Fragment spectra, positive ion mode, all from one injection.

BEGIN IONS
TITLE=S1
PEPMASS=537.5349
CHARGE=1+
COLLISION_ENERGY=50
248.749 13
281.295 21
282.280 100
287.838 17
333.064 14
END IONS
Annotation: Ion formula C34H69N2O2+; adduct and structure open. tR 5.5 min.
Structure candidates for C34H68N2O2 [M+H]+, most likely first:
  N-[2-(hexadecanoylamino)ethyl]hexadecanamide, CCCCCCCCCCCCCCCC(=O)NCCNC(=O)CCCCCCCCCCCCCCC (0.34)
  2-hexyl-N-[2-(2-hexyldecanoylamino)ethyl]decanamide, CCCCCCCCC(CCCCCC)C(=O)NCCNC(=O)C(CCCCCC)CCCCCCCC (0.05)
  something else (0.61)
Peak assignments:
  m/z 282.280 C18H36NO+
  m/z 281.295 C18H37N2+

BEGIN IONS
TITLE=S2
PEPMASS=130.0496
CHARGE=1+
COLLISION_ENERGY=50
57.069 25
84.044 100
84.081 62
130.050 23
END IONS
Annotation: Ion formula C5H8NO3+; adduct and structure open. tR 5.7 min.
Structure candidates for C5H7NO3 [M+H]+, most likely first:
  Pyroglutamic acid, O=C1CCC(C(=O)O)N1 (0.26)
  something else (0.74)
Peak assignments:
  m/z 130.050 C5H8NO3+ precursor
  m/z 84.044 C4H6NO+ loss of CH2O2

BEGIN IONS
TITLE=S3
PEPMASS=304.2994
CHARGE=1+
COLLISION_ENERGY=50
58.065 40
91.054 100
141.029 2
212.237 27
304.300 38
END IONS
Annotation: [M]+ of C21H38N: Benzododecinium, CCCCCCCCCCCC[N+](C)(C)Cc1ccccc1, or an isomer much like it. tR 5.7 min.
Structure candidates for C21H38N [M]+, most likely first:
  Benzododecinium, CCCCCCCCCCCC[N+](C)(C)Cc1ccccc1 (0.97)
  something else (0.03)
Peak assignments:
  m/z 304.300 C21H38N+ precursor
  m/z 212.237 C14H30N+ loss of C7H8
  m/z 91.054 C7H7+
  m/z 58.065 C3H8N+

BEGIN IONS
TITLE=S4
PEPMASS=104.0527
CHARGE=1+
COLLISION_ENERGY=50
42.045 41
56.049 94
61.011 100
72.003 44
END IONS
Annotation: Ion formula C4H10NS+; adduct and structure open. May be an in-source fragment. tR 5.7 min.
Peak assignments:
  m/z 61.011 C2H5S+ loss of C2H5N
  m/z 56.049 C3H6N+ loss of CH4S

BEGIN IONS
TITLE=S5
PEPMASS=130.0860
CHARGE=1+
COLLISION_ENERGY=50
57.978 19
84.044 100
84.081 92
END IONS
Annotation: Ion formula C6H12NO2+; adduct and structure open. tR 5.7 min.
Peak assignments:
  m/z 84.081 C5H10N+ loss of CH2O2
  m/z 84.044 C4H6NO+ loss of C2H6O

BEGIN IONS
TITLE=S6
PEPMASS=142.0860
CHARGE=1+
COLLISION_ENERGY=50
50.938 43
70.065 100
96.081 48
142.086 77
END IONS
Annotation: Ion formula C7H12NO2+; adduct and structure open. tR 5.6 min.
Peak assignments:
  m/z 142.086 C7H12NO2+ precursor
  m/z 96.081 C6H10N+ loss of CH2O2
  m/z 70.065 C4H8N+ loss of C3H4O2

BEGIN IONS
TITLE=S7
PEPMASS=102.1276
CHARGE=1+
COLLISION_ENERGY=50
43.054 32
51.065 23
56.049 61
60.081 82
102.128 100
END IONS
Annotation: Ion formula C6H16N+; adduct and structure open. tR 5.5 min.
Peak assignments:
  m/z 102.128 C6H16N+ precursor
  m/z 60.081 C3H10N+ loss of C3H6
  m/z 43.054 C3H7+ loss of C3H9N

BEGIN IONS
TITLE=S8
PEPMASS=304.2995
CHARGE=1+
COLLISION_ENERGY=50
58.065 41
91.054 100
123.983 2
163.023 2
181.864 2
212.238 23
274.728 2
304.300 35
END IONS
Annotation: Ion formula C21H38N+; adduct and structure open. tR 5.6 min.
Peak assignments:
  m/z 304.300 C21H38N+ precursor
  m/z 212.238 C14H30N+ loss of C7H8
  m/z 91.054 C7H7+
  m/z 58.065 C3H8N+

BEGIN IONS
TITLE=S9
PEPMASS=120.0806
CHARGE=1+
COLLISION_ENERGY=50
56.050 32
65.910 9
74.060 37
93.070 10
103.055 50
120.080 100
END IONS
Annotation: Ion formula C8H10N+; adduct and structure open. tR 5.6 min.
Peak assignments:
  m/z 120.080 C8H10N+ precursor
  m/z 103.055 C8H7+ loss of NH3
  m/z 93.070 C7H9+ loss of HCN
  m/z 56.050 C3H6N+ loss of C5H4

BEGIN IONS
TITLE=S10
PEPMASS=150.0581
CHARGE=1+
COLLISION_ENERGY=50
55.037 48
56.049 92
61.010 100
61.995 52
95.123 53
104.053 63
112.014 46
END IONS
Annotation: C5H12NO2S+; most likely C5H11NO2S as [M+H]+. No structure assigned. Class: Carboxylic acids and derivatives. tR 5.6 min.
Structure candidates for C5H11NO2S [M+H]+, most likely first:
  Methionine, CSCCC(N)C(=O)O (0.47)
  something else (0.53)
Peak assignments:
  m/z 104.053 C4H10NS+ loss of CH2O2
  m/z 61.010 C2H5S+ loss of C3H7NO2
  m/z 56.049 C3H6N+ loss of C2H6O2S

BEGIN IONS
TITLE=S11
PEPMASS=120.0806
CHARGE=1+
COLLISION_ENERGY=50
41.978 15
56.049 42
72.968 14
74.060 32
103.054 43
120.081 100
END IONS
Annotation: Ion formula C8H10N+; adduct and structure open. tR 5.7 min.
Peak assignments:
  m/z 120.081 C8H10N+ precursor
  m/z 103.054 C8H7+ loss of NH3
  m/z 56.049 C3H6N+ loss of C5H4

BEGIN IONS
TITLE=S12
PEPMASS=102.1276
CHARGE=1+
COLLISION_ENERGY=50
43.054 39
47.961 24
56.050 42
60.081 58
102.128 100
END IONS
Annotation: Ion formula C6H16N+; adduct and structure open. tR 5.6 min.
Peak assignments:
  m/z 102.128 C6H16N+ precursor
  m/z 60.081 C3H10N+ loss of C3H6
  m/z 43.054 C3H7+ loss of C3H9N

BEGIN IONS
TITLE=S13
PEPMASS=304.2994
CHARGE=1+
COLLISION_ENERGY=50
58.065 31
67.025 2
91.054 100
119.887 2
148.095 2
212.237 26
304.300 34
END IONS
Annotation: Ion formula C21H38N+; adduct and structure open. tR 5.6 min.
Peak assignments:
  m/z 304.300 C21H38N+ precursor
  m/z 212.237 C14H30N+ loss of C7H8
  m/z 91.054 C7H7+
  m/z 58.065 C3H8N+

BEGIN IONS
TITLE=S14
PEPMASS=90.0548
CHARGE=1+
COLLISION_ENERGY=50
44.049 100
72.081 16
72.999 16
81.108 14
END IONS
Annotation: Ion formula C3H8NO2+; adduct and structure open. tR 5.5 min.
Peak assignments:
  m/z 44.049 C2H6N+ loss of CH2O2

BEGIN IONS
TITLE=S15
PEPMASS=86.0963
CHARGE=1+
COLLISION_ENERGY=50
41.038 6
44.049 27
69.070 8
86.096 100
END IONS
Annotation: Ion formula C5H12N+; adduct and structure open. May be an in-source fragment. tR 5.6 min.
Peak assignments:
  m/z 86.096 C5H12N+ precursor
  m/z 69.070 C5H9+ loss of NH3
  m/z 44.049 C2H6N+ loss of C3H6
  m/z 41.038 C3H5+ loss of C2H7N

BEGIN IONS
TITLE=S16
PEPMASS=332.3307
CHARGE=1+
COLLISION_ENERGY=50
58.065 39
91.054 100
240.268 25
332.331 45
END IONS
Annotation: Ion formula C23H42N+; adduct and structure open. tR 5.6 min.
Peak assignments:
  m/z 332.331 C23H42N+ precursor
  m/z 240.268 C16H34N+ loss of C7H8
  m/z 91.054 C7H7+
  m/z 58.065 C3H8N+

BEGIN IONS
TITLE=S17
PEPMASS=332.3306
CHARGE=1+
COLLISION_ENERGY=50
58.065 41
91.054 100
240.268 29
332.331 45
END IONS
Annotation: Ion formula C23H42N+; adduct and structure open. tR 5.7 min.
Peak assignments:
  m/z 332.331 C23H42N+ precursor
  m/z 240.268 C16H34N+ loss of C7H8
  m/z 91.054 C7H7+
  m/z 58.065 C3H8N+

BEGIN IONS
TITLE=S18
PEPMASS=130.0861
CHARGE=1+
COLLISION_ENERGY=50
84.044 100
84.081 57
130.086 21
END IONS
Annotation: C6H12NO2+; most likely C6H11NO2 as [M+H]+. No structure assigned. tR 5.5 min.
Structure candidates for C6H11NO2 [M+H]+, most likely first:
  Pipecolic acid, O=C(O)C1CCCCN1 (0.13)
  something else (0.87)
Peak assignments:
  m/z 130.086 C6H12NO2+ precursor
  m/z 84.081 C5H10N+ loss of CH2O2
  m/z 84.044 C4H6NO+ loss of C2H6O

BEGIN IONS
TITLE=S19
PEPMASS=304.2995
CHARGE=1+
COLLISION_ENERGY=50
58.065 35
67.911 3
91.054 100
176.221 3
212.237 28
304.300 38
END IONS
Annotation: Ion formula C21H38N+; adduct and structure open. tR 5.5 min.
Peak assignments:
  m/z 304.300 C21H38N+ precursor
  m/z 212.237 C14H30N+ loss of C7H8
  m/z 91.054 C7H7+
  m/z 58.065 C3H8N+

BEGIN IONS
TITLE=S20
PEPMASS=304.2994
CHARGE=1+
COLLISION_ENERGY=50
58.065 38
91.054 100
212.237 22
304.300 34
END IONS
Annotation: [M]+ of C21H38N: Benzododecinium, CCCCCCCCCCCC[N+](C)(C)Cc1ccccc1, or an isomer much like it. tR 5.4 min.
Structure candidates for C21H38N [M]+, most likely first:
  Benzododecinium, CCCCCCCCCCCC[N+](C)(C)Cc1ccccc1 (0.97)
  something else (0.03)
Peak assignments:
  m/z 304.300 C21H38N+ precursor
  m/z 212.237 C14H30N+ loss of C7H8
  m/z 91.054 C7H7+
  m/z 58.065 C3H8N+

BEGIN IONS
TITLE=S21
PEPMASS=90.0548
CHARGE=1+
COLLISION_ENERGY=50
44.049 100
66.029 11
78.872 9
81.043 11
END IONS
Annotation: Ion formula C3H8NO2+; adduct and structure open. tR 5.4 min.
Structure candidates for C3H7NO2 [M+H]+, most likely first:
  Alanine, CC(N)C(=O)O (0.26)
  Sarcosine, CNCC(=O)O (0.03)
  something else (0.71)
Peak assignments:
  m/z 44.049 C2H6N+ loss of CH2O2

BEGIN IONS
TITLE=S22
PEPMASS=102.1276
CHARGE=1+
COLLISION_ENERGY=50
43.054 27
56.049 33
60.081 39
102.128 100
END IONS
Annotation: Ion formula C6H16N+; adduct and structure open. tR 5.5 min.
Peak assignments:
  m/z 102.128 C6H16N+ precursor
  m/z 60.081 C3H10N+ loss of C3H6
  m/z 43.054 C3H7+ loss of C3H9N

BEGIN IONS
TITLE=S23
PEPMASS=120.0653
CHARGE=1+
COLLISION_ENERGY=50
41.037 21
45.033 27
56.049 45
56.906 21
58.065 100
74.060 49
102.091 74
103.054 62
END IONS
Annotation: C4H10NO3+; most likely C4H9NO3 as [M+H]+. No structure assigned. tR 5.5 min.
Structure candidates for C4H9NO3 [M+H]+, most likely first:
  threonine, CC(O)C(N)C(=O)O (0.28)
  Homoserine, NC(CCO)C(=O)O (0.04)
  something else (0.68)
Peak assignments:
  m/z 74.060 C3H8NO+ loss of CH2O2
  m/z 58.065 C3H8N+ loss of CH2O3
  m/z 56.049 C3H6N+ loss of CH2O2 + H2O
  m/z 45.033 C2H5O+ loss of C2H5NO2

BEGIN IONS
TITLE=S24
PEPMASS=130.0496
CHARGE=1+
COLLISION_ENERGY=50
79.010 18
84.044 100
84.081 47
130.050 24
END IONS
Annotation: Ion formula C5H8NO3+; adduct and structure open. tR 5.4 min.
Structure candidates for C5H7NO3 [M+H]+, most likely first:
  Pyroglutamic acid, O=C1CCC(C(=O)O)N1 (0.26)
  something else (0.74)
Peak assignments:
  m/z 130.050 C5H8NO3+ precursor
  m/z 84.044 C4H6NO+ loss of CH2O2

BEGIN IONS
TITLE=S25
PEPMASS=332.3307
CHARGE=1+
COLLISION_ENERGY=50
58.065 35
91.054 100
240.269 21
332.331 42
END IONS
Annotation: Ion formula C23H42N+; adduct and structure open. tR 5.4 min.
Peak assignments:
  m/z 332.331 C23H42N+ precursor
  m/z 240.269 C16H34N+ loss of C7H8
  m/z 91.054 C7H7+
  m/z 58.065 C3H8N+

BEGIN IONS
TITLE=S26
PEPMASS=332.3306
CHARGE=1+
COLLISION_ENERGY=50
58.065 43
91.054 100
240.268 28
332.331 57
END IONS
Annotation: [M]+ of C23H42N: Benzyl-dimethyl-tetradecylammonium, CCCCCCCCCCCCCC[N+](C)(C)Cc1ccccc1, or an isomer much like it. tR 5.6 min.
Structure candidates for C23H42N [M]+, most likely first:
  Benzyl-dimethyl-tetradecylammonium, CCCCCCCCCCCCCC[N+](C)(C)Cc1ccccc1 (0.97)
  something else (0.03)
Peak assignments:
  m/z 332.331 C23H42N+ precursor
  m/z 240.268 C16H34N+ loss of C7H8
  m/z 91.054 C7H7+
  m/z 58.065 C3H8N+

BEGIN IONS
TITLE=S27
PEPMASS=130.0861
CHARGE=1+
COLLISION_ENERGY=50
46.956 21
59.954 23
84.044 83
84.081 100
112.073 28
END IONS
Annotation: Ion formula C6H12NO2+; adduct and structure open. tR 5.6 min.
Peak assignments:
  m/z 84.081 C5H10N+ loss of CH2O2
  m/z 84.044 C4H6NO+ loss of C2H6O

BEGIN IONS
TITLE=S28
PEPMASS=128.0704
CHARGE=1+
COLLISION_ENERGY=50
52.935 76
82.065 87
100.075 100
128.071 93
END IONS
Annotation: Ion formula C6H10NO2+; adduct and structure open. tR 5.4 min.
Peak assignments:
  m/z 128.071 C6H10NO2+ precursor
  m/z 100.075 C5H10NO+ loss of CO
  m/z 82.065 C5H8N+ loss of CH2O2

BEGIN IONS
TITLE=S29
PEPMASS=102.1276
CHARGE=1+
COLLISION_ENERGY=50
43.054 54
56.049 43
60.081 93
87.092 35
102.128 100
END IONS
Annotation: Ion formula C6H16N+; adduct and structure open. tR 5.7 min.
Peak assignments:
  m/z 102.128 C6H16N+ precursor
  m/z 60.081 C3H10N+ loss of C3H6
  m/z 43.054 C3H7+ loss of C3H9N

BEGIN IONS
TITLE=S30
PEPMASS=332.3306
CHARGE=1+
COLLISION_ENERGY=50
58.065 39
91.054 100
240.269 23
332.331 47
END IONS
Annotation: Ion formula C23H42N+; adduct and structure open. Class: Benzene and substituted derivatives. tR 5.5 min.
Peak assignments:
  m/z 332.331 C23H42N+ precursor
  m/z 240.269 C16H34N+ loss of C7H8
  m/z 91.054 C7H7+
  m/z 58.065 C3H8N+

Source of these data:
MS platform: Thermo Orbitrap Exploris 240
Run type: blank
Run details: material: Bacterial cells
Project: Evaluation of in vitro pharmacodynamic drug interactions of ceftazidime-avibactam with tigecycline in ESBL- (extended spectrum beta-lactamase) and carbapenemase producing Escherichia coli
